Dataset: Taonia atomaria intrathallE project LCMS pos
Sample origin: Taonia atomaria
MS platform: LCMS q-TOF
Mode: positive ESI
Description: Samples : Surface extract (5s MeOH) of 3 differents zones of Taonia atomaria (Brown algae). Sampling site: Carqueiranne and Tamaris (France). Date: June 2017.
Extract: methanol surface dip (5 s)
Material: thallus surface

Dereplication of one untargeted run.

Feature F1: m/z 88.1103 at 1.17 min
- 46.065;5 [C2H8N+ loss of C3H6]
- 53.997;4
- 54.009;3
- 55.054;23
- 56.057;3
- 57.058;3
- 69.033;9
- 71.086;100 [C5H11+ loss of NH3]
- 72.080;4 [C4H10N+ loss of CH4]
- 72.089;3
- 86.060;42
- 88.113;18 [C5H14N+ precursor]
-> Ion formula C5H14N+; adduct and structure open. Class: Organonitrogen compounds. Confidence 0.90.

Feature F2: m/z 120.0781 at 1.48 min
- 58.065;38
- 59.073;17
- 77.038;15 [C6H5+ loss of C2H5N]
- 79.021;8
- 91.055;21 [C7H7+ loss of CH3N]
- 93.070;27 [C7H9+ loss of HCN]
- 97.007;28
- 97.028;12
- 102.013;8
- 103.054;100 [C8H7+ loss of NH3]
- 104.058;12
- 105.069;17
- 118.086;38
- 120.080;100 [C8H10N+ precursor]
-> Ion formula C8H10N+; adduct and structure open. Confidence 0.92.

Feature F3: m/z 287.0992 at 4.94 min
- 180.081;46 [C13H10N+]
- 195.091;19 [C13H11N2+ loss of C2H4O4]
- 196.075;25 [C13H10NO+ loss of C2H5NO3]
- 197.107;9 [C13H13N2+ loss of C2H2O4]
- 206.062;11
- 208.078;10
- 214.087;27 [C13H12NO2+ loss of C2H3NO2]
- 224.070;100 [C14H10NO2+ loss of CH5NO2]
- 225.074;9
- 241.098;77 [C14H13N2O2+ loss of CH2O2]
- 242.100;19
- 252.067;45
- 253.069;8
- 270.077;20 [C15H12NO4+ loss of NH3]
-> Likely formula C15H14N2O4 ([M+H]+, ion C15H15N2O4+). Confidence 0.90.

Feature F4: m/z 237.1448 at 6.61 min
- 81.070;50 [C6H9+]
- 85.028;47 [C4H5O2+]
- 109.065;39 [C7H9O+]
- 121.101;39
- 133.101;40 [C10H13+]
- 137.060;58 [C8H9O2+]
- 159.117;83 [C12H15+ loss of C2H6O3]
- 161.096;41 [C11H13O+ loss of C3H8O2]
- 163.076;60 [C10H11O2+ loss of C4H10O]
- 177.127;44 [C12H17O+ loss of C2H4O2]
- 179.107;92 [C11H15O2+ loss of C3H6O]
- 181.086;100 [C10H13O3+ loss of C4H8]
- 197.117;74 [C11H17O3+ loss of C3H4]
- 237.149;84 [C14H21O3+ precursor]
-> Ion formula C14H21O3+; adduct and structure open. Confidence 0.92.

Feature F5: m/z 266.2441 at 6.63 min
- 58.065;37 [C3H8N+]
- 81.070;15 [C6H9+]
- 95.086;15 [C7H11+]
- 105.070;13 [C8H9+]
- 107.085;11 [C8H11+]
- 119.086;11 [C9H11+]
- 133.101;11 [C10H13+]
- 147.117;28
- 184.970;27
- 191.070;23
- 203.179;20 [C15H23+ loss of C2H9NO]
- 248.237;100 [C17H30N+ loss of H2O]
- 249.241;17
- 266.248;17 [C17H32NO+ precursor]
-> Ion formula C17H32NO+; adduct and structure open. Confidence 1.00.
